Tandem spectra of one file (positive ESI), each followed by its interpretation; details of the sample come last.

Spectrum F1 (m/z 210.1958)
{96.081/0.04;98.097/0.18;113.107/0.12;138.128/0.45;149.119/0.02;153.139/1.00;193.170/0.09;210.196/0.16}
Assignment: C12H24N3+; most likely C12H23N3 as [M+H]+. No structure assigned. RT 43.2 min.
Fragment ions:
210.196 C12H24N3+ (precursor)
193.170 C12H21N2+ (NH3 lost)
153.139 C9H17N2+ (C3H7N lost)
138.128 C9H16N+ (C3H8N2 lost)
113.107 C6H13N2+ (C6H11N lost)
98.097 C6H12N+ (C6H12N2 lost)

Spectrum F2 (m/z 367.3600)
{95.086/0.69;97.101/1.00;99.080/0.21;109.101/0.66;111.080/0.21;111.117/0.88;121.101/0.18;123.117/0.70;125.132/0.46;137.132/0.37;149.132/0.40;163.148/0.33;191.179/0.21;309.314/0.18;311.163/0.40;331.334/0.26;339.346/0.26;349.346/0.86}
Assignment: C24H47O2+; most likely C24H46O2 as [M+H]+. No structure assigned. RT 42.7 min.
Fragment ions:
349.346 C24H45O+ (H2O lost)
331.334 C24H43+ (2 H2O lost)
309.314 C21H41O+ (C3H6O lost)
191.179 C14H23+ (C10H24O2 lost)
163.148 C12H19+
149.132 C11H17+
137.132 C10H17+
125.132 C9H17+
123.117 C9H15+
121.101 C9H13+
111.117 C8H15+
111.080 C7H11O+
109.101 C8H13+
99.080 C6H11O+
97.101 C7H13+
95.086 C7H11+

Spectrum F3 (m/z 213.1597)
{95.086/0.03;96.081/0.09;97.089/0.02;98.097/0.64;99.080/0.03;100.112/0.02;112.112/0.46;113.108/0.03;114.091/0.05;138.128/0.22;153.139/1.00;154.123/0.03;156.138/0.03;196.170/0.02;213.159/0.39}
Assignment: C11H21N2O2+; most likely C11H20N2O2 as [M+H]+. No structure assigned. RT 40.3 min.
Fragment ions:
213.159 C11H21N2O2+ (precursor)
153.139 C9H17N2+ (C2H4O2 lost)
138.128 C9H16N+ (C2H5NO2 lost)
114.091 C6H12NO+ (C5H9NO lost)
112.112 C7H14N+ (C4H7NO2 lost)
98.097 C6H12N+ (C5H9NO2 lost)
96.081 C6H10N+ (C5H11NO2 lost)

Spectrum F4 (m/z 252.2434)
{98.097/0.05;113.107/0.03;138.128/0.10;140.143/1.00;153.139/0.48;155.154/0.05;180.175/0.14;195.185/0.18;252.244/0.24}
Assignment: C15H30N3+; most likely C15H29N3 as [M+H]+. No structure assigned. RT 40.1 min.
Fragment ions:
252.244 C15H30N3+ (precursor)
195.185 C12H23N2+ (C3H7N lost)
180.175 C12H22N+ (C3H8N2 lost)
155.154 C9H19N2+ (C6H11N lost)
153.139 C9H17N2+ (C6H13N lost)
140.143 C9H18N+ (C6H12N2 lost)
138.128 C9H16N+ (C6H14N2 lost)
98.097 C6H12N+ (C9H18N2 lost)

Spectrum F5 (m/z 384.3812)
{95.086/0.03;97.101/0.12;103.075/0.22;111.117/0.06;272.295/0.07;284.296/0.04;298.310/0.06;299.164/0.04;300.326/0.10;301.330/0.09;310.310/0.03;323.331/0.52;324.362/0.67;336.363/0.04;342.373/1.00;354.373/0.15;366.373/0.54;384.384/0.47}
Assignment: Best ion formula, uncertain: C24H50NO2+. RT 43.9 min.
Fragment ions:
384.384 C24H50NO2+ (precursor)
366.373 C24H48NO+ (H2O lost)
354.373 C23H48NO+ (CH2O lost)
342.373 C22H48NO+ (C2H2O lost)
324.362 C22H46N+ (C2H4O2 lost)
323.331 C22H43O+ (C2H7NO lost)
300.326 C19H42NO+ (C5H8O lost)
298.310 C19H40NO+ (C5H10O lost)
272.295 C17H38NO+ (C7H12O lost)
111.117 C8H15+
103.075 C5H11O2+
97.101 C7H13+

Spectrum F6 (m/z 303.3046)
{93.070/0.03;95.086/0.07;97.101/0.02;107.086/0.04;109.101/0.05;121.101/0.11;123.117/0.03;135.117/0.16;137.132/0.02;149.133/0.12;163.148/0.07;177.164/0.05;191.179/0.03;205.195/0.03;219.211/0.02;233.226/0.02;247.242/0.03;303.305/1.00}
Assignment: Ion formula C22H39+; adduct and structure open. RT 39.5 min.
Chance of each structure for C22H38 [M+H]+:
CCC=CCC=CCC=CCC=CCCCCCCCCC (in silico) (0.11)
something else (0.89)
Fragment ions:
303.305 C22H39+ (precursor)
247.242 C18H31+ (C4H8 lost)
233.226 C17H29+ (C5H10 lost)
219.211 C16H27+ (C6H12 lost)
205.195 C15H25+ (C7H14 lost)
191.179 C14H23+ (C8H16 lost)
177.164 C13H21+ (C9H18 lost)
163.148 C12H19+ (C10H20 lost)
149.133 C11H17+ (C11H22 lost)
137.132 C10H17+ (C12H22 lost)
135.117 C10H15+ (C12H24 lost)
123.117 C9H15+ (C13H24 lost)
121.101 C9H13+ (C13H26 lost)
109.101 C8H13+ (C14H26 lost)
107.086 C8H11+ (C14H28 lost)
97.101 C7H13+
95.086 C7H11+
93.070 C7H9+

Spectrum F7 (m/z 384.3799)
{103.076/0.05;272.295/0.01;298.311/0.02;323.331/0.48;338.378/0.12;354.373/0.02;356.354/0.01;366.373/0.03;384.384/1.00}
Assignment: C24H50NO2+; most likely C24H49NO2 as [M+H]+. No structure assigned. RT 40.6 min.
Chance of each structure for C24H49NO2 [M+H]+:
NAE 22:0, CCCCCCCCCCCCCCCCCCCCCC(=O)NCCO (0.13)
something else (0.87)
Fragment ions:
384.384 C24H50NO2+ (precursor)
366.373 C24H48NO+ (H2O lost)
338.378 C23H48N+ (CH2O2 lost)
323.331 C22H43O+ (C2H7NO lost)
103.076 C5H11O2+

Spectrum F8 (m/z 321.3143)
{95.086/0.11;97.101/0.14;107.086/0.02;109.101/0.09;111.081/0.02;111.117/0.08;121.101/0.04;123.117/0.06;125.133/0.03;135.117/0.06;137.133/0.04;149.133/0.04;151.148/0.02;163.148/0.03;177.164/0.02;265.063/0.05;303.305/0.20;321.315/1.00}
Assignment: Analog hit: Lactobacillic acid | CCCCCCC1CC1CCCCCCCCCC(=O)O | [M+H-H2O]+ | delta +42.0470 | +C3H6. (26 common, 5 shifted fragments) That gives C22H41O+. RT 39.3 min.
Fragment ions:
321.315 C22H41O+ (precursor)
303.305 C22H39+ (H2O lost)
177.164 C13H21+ (C9H20O lost)
163.148 C12H19+ (C10H22O lost)
151.148 C11H19+ (C11H22O lost)
149.133 C11H17+ (C11H24O lost)
137.133 C10H17+ (C12H24O lost)
135.117 C10H15+ (C12H26O lost)
125.133 C9H17+ (C13H24O lost)
123.117 C9H15+ (C13H26O lost)
121.101 C9H13+
111.117 C8H15+
111.081 C7H11O+
109.101 C8H13+
107.086 C8H11+
97.101 C7H13+
95.086 C7H11+

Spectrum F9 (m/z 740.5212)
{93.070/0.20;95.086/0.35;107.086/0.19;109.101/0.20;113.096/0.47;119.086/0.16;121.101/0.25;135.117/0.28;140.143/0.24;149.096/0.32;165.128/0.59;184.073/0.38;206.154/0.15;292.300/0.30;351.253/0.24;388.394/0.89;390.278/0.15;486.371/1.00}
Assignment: Ion formula C41H75NO8P+; adduct and structure open. Likely class: Glycerophospholipids. RT 44.1 min.
Fragment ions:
486.371 C27H53NO4P+
388.394 C27H50N+
351.253 C21H35O4+
292.300 C20H38N+
206.154 C13H20NO+
184.073 C5H15NO4P+
165.128 C11H17O+
149.096 C10H13O+
140.143 C9H18N+
135.117 C10H15+
121.101 C9H13+
119.086 C9H11+
113.096 C7H13O+
109.101 C8H13+
107.086 C8H11+
95.086 C7H11+
93.070 C7H9+

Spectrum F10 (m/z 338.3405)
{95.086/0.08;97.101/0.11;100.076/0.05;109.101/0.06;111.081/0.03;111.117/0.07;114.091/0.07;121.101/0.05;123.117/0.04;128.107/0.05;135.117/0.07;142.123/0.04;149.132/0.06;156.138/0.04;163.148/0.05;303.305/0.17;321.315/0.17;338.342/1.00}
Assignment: [M+H]+ of FA 22:1 amide, C22H43NO; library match, given at the level the spectrum supports. (fatty acid amide). RT 41.3 min.
Fragment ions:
338.342 C22H44NO+ (precursor)
321.315 C22H41O+ (NH3 lost)
303.305 C22H39+ (H2O + NH3 lost)
163.148 C12H19+ (C10H25NO lost)
156.138 C9H18NO+ (C13H26 lost)
149.132 C11H17+ (C11H27NO lost)
142.123 C8H16NO+ (C14H28 lost)
135.117 C10H15+
128.107 C7H14NO+
123.117 C9H15+
121.101 C9H13+
114.091 C6H12NO+
111.117 C8H15+
109.101 C8H13+
97.101 C7H13+

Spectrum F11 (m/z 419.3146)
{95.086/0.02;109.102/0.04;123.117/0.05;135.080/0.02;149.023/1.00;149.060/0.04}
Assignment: C26H43O4+; most likely C26H42O4 as [M+H]+. No structure assigned. Likely class: Benzene and substituted derivatives. RT 42.4 min.
Chance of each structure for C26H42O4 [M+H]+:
Diisononyl phthalate, CC(C)CCCCCCOC(=O)c1ccccc1C(=O)OCCCCCCC(C)C (0.30)
Octyl decyl phthalate, CCCCCCCCCCOC(=O)c1ccccc1C(=O)OCCCCCCCC (0.03)
Dinonyl phthalate, CCCCCCCCCOC(=O)c1ccccc1C(=O)OCCCCCCCCC (0.03)
something else (0.64)
Fragment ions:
149.060 C9H9O2+
149.023 C8H5O3+
123.117 C9H15+

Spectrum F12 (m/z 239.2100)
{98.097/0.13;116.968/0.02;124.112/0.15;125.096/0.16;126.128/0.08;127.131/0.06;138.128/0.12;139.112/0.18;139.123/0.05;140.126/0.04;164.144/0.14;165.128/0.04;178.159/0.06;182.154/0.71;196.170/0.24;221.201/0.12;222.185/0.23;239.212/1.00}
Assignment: Ion formula C14H27N2O+; adduct and structure open. RT 40.3 min.
Fragment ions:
239.212 C14H27N2O+ (precursor)
222.185 C14H24NO+ (NH3 lost)
221.201 C14H25N2+ (H2O lost)
196.170 C12H22NO+ (C2H5N lost)
182.154 C11H20NO+ (C3H7N lost)
178.159 C12H20N+ (C2H7NO lost)
165.128 C11H17O+ (C3H10N2 lost)
164.144 C11H18N+ (C3H9NO lost)
139.123 C8H15N2+ (C6H12O lost)
139.112 C9H15O+ (C5H12N2 lost)
138.128 C9H16N+ (C5H11NO lost)
126.128 C8H16N+ (C6H11NO lost)
125.096 C8H13O+ (C6H14N2 lost)
124.112 C8H14N+ (C6H13NO lost)
98.097 C6H12N+ (C8H15NO lost)

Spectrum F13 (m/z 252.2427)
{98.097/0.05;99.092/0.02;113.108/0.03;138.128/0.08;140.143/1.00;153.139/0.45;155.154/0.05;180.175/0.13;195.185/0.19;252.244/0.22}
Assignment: C15H30N3+; most likely C15H29N3 as [M+H]+. No structure assigned. RT 41.2 min.
Fragment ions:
252.244 C15H30N3+ (precursor)
195.185 C12H23N2+ (C3H7N lost)
180.175 C12H22N+ (C3H8N2 lost)
155.154 C9H19N2+ (C6H11N lost)
153.139 C9H17N2+ (C6H13N lost)
140.143 C9H18N+ (C6H12N2 lost)
138.128 C9H16N+ (C6H14N2 lost)
98.097 C6H12N+ (C9H18N2 lost)

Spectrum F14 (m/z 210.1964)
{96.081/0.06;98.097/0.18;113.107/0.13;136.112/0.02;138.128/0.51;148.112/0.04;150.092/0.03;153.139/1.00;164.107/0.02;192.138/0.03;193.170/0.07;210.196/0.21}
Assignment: C12H24N3+; most likely C12H23N3 as [M+H]+. No structure assigned. RT 44.3 min.
Fragment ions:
210.196 C12H24N3+ (precursor)
193.170 C12H21N2+ (NH3 lost)
153.139 C9H17N2+ (C3H7N lost)
138.128 C9H16N+ (C3H8N2 lost)
113.107 C6H13N2+ (C6H11N lost)
98.097 C6H12N+ (C6H12N2 lost)
96.081 C6H10N+ (C6H14N2 lost)

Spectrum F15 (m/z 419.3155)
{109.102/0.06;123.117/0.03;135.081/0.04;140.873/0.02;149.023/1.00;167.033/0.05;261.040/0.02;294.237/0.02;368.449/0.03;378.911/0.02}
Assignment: C26H43O4+; most likely C26H42O4 as [M+H]+. No structure assigned. Likely class: Benzene and substituted derivatives. RT 40.1 min.
Chance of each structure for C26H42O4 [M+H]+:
Diisononyl phthalate, CC(C)CCCCCCOC(=O)c1ccccc1C(=O)OCCCCCCC(C)C (0.30)
Octyl decyl phthalate, CCCCCCCCCCOC(=O)c1ccccc1C(=O)OCCCCCCCC (0.03)
Dinonyl phthalate, CCCCCCCCCOC(=O)c1ccccc1C(=O)OCCCCCCCCC (0.03)
something else (0.64)
Fragment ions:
167.033 C8H7O4+
149.023 C8H5O3+
109.102 C8H13+

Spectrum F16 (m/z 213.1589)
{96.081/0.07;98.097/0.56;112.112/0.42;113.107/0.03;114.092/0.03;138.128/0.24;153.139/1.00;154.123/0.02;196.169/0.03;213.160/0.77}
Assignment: C11H21N2O2+; most likely C11H20N2O2 as [M+H]+. No structure assigned. RT 44.0 min.
Fragment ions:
213.160 C11H21N2O2+ (precursor)
153.139 C9H17N2+ (C2H4O2 lost)
138.128 C9H16N+ (C2H5NO2 lost)
112.112 C7H14N+ (C4H7NO2 lost)
98.097 C6H12N+ (C5H9NO2 lost)
96.081 C6H10N+ (C5H11NO2 lost)

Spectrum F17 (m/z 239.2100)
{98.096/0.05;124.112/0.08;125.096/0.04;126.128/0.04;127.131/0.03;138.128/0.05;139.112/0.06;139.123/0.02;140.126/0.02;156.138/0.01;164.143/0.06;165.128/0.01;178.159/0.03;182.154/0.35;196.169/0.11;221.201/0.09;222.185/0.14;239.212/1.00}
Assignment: Ion formula C14H27N2O+; adduct and structure open. RT 41.4 min.
Fragment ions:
239.212 C14H27N2O+ (precursor)
222.185 C14H24NO+ (NH3 lost)
221.201 C14H25N2+ (H2O lost)
196.169 C12H22NO+ (C2H5N lost)
182.154 C11H20NO+ (C3H7N lost)
178.159 C12H20N+ (C2H7NO lost)
164.143 C11H18N+ (C3H9NO lost)
139.123 C8H15N2+ (C6H12O lost)
139.112 C9H15O+ (C5H12N2 lost)
138.128 C9H16N+ (C5H11NO lost)
126.128 C8H16N+ (C6H11NO lost)
125.096 C8H13O+ (C6H14N2 lost)
124.112 C8H14N+ (C6H13NO lost)
98.096 C6H12N+ (C8H15NO lost)

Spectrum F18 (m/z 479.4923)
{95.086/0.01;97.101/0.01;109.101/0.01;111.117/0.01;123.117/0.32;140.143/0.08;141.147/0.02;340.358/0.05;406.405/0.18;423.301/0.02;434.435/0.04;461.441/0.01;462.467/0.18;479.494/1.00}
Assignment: C31H63N2O+; most likely C31H62N2O as [M+H]+. No structure assigned. RT 43.3 min.
Chance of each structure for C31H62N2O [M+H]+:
CCCCCCCCCCCCCCCCCCCCCC(=O)NC1CC(C)(C)NC(C)(C)C1 (in silico) (0.22)
something else (0.78)
Fragment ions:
479.494 C31H63N2O+ (precursor)
462.467 C31H60NO+ (NH3 lost)
434.435 C29H56NO+ (C2H7N lost)
406.405 C27H52NO+ (C4H11N lost)
340.358 C22H46NO+ (C9H17N lost)
140.143 C9H18N+
123.117 C9H15+

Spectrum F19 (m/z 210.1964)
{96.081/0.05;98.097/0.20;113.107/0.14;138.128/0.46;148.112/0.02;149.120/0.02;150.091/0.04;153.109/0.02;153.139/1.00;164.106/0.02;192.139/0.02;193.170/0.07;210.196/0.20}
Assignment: C12H24N3+; most likely C12H23N3 as [M+H]+. No structure assigned. RT 42.2 min.
Fragment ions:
210.196 C12H24N3+ (precursor)
193.170 C12H21N2+ (NH3 lost)
153.139 C9H17N2+ (C3H7N lost)
138.128 C9H16N+ (C3H8N2 lost)
113.107 C6H13N2+ (C6H11N lost)
98.097 C6H12N+ (C6H12N2 lost)
96.081 C6H10N+ (C6H14N2 lost)

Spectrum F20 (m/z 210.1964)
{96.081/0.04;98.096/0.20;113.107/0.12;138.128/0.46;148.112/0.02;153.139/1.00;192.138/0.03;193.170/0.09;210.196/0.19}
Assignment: C12H24N3+; most likely C12H23N3 as [M+H]+. No structure assigned. RT 40.1 min.
Fragment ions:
210.196 C12H24N3+ (precursor)
193.170 C12H21N2+ (NH3 lost)
153.139 C9H17N2+ (C3H7N lost)
138.128 C9H16N+ (C3H8N2 lost)
113.107 C6H13N2+ (C6H11N lost)
98.096 C6H12N+ (C6H12N2 lost)
96.081 C6H10N+ (C6H14N2 lost)

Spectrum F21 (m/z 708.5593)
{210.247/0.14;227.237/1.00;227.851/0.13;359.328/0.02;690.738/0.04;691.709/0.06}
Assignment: No confident match or formula. RT 41.5 min.

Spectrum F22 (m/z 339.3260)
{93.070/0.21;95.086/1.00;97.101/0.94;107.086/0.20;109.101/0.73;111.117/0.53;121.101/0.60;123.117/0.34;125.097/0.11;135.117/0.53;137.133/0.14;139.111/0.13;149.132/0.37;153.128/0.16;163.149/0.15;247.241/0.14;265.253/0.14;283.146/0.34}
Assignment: Ion formula C22H43O2+; adduct and structure open. RT 44.2 min.
Fragment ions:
265.253 C18H33O+ (C4H10O lost)
163.149 C12H19+ (C10H24O2 lost)
153.128 C10H17O+ (C12H26O lost)
149.132 C11H17+ (C11H26O2 lost)
139.111 C9H15O+
137.133 C10H17+
135.117 C10H15+
125.097 C8H13O+
123.117 C9H15+
121.101 C9H13+
111.117 C8H15+
109.101 C8H13+
107.086 C8H11+
97.101 C7H13+
95.086 C7H11+
93.070 C7H9+

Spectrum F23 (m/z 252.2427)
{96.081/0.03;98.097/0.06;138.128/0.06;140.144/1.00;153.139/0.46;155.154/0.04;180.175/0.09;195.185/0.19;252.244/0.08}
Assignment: C15H30N3+; most likely C15H29N3 as [M+H]+. No structure assigned. RT 42.5 min.
Fragment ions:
252.244 C15H30N3+ (precursor)
195.185 C12H23N2+ (C3H7N lost)
180.175 C12H22N+ (C3H8N2 lost)
153.139 C9H17N2+ (C6H13N lost)
140.144 C9H18N+ (C6H12N2 lost)
138.128 C9H16N+ (C6H14N2 lost)
98.097 C6H12N+ (C9H18N2 lost)

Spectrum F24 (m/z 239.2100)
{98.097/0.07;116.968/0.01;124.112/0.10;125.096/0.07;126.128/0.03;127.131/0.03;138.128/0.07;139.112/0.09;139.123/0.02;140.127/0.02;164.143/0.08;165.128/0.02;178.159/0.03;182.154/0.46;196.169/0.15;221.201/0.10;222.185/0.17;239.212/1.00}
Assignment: Ion formula C14H27N2O+; adduct and structure open. RT 42.6 min.
Fragment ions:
239.212 C14H27N2O+ (precursor)
222.185 C14H24NO+ (NH3 lost)
221.201 C14H25N2+ (H2O lost)
196.169 C12H22NO+ (C2H5N lost)
182.154 C11H20NO+ (C3H7N lost)
178.159 C12H20N+ (C2H7NO lost)
164.143 C11H18N+ (C3H9NO lost)
139.112 C9H15O+ (C5H12N2 lost)
138.128 C9H16N+ (C5H11NO lost)
126.128 C8H16N+ (C6H11NO lost)
125.096 C8H13O+ (C6H14N2 lost)
124.112 C8H14N+ (C6H13NO lost)
98.097 C6H12N+ (C8H15NO lost)

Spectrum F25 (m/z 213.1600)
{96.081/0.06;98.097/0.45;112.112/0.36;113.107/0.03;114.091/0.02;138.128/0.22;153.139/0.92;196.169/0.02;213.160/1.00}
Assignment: C11H21N2O2+; most likely C11H20N2O2 as [M+H]+. No structure assigned. RT 42.8 min.
Fragment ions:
213.160 C11H21N2O2+ (precursor)
153.139 C9H17N2+ (C2H4O2 lost)
138.128 C9H16N+ (C2H5NO2 lost)
112.112 C7H14N+ (C4H7NO2 lost)
98.097 C6H12N+ (C5H9NO2 lost)
96.081 C6H10N+ (C5H11NO2 lost)

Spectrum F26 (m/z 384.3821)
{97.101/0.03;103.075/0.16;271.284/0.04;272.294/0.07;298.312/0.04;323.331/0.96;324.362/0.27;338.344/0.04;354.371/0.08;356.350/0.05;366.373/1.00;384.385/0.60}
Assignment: C24H50NO2+; most likely C24H49NO2 as [M+H]+. No structure assigned. RT 41.6 min.
Fragment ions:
384.385 C24H50NO2+ (precursor)
366.373 C24H48NO+ (H2O lost)
356.350 C22H46NO2+ (C2H4 lost)
354.371 C23H48NO+ (CH2O lost)
338.344 C22H44NO+ (C2H6O lost)
324.362 C22H46N+ (C2H4O2 lost)
323.331 C22H43O+ (C2H7NO lost)
298.312 C19H40NO+ (C5H10O lost)
272.294 C17H38NO+ (C7H12O lost)
103.075 C5H11O2+

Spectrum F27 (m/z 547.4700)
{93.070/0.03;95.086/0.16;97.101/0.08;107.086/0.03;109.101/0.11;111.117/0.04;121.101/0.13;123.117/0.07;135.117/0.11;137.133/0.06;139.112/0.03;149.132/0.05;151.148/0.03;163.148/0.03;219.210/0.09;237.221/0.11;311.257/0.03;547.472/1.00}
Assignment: C35H63O4+; most likely C35H64O5 as [M+H-H2O]+. No structure assigned. Likely class: Glycerolipids. RT 39.8 min.
Fragment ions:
547.472 C35H63O4+ (precursor)
311.257 C19H35O3+
237.221 C16H29O+
219.210 C16H27+
163.148 C12H19+
151.148 C11H19+
149.132 C11H17+
139.112 C9H15O+
137.133 C10H17+
135.117 C10H15+
123.117 C9H15+
121.101 C9H13+
111.117 C8H15+
109.101 C8H13+
107.086 C8H11+
97.101 C7H13+
95.086 C7H11+
93.070 C7H9+

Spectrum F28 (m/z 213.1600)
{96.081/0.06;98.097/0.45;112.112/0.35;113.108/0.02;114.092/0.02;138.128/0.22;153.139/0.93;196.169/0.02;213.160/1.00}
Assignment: C11H21N2O2+; most likely C11H20N2O2 as [M+H]+. No structure assigned. RT 41.4 min.
Fragment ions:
213.160 C11H21N2O2+ (precursor)
153.139 C9H17N2+ (C2H4O2 lost)
138.128 C9H16N+ (C2H5NO2 lost)
112.112 C7H14N+ (C4H7NO2 lost)
98.097 C6H12N+ (C5H9NO2 lost)
96.081 C6H10N+ (C5H11NO2 lost)

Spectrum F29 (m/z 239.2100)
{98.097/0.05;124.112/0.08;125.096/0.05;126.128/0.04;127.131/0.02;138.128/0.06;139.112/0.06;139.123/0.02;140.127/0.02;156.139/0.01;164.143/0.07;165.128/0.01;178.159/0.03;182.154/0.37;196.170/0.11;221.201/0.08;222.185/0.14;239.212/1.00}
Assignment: Ion formula C14H27N2O+; adduct and structure open. RT 43.6 min.
Fragment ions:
239.212 C14H27N2O+ (precursor)
222.185 C14H24NO+ (NH3 lost)
221.201 C14H25N2+ (H2O lost)
196.170 C12H22NO+ (C2H5N lost)
182.154 C11H20NO+ (C3H7N lost)
178.159 C12H20N+ (C2H7NO lost)
164.143 C11H18N+ (C3H9NO lost)
139.123 C8H15N2+ (C6H12O lost)
139.112 C9H15O+ (C5H12N2 lost)
138.128 C9H16N+ (C5H11NO lost)
126.128 C8H16N+ (C6H11NO lost)
125.096 C8H13O+ (C6H14N2 lost)
124.112 C8H14N+ (C6H13NO lost)
98.097 C6H12N+ (C8H15NO lost)

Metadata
Sample origin: Homo sapiens
Acquired on: LTQ Orbitrap Velos
Time: 48 h
Material: primary human airway epithelial cells
Treatment: icMERS-CoV infection
Method: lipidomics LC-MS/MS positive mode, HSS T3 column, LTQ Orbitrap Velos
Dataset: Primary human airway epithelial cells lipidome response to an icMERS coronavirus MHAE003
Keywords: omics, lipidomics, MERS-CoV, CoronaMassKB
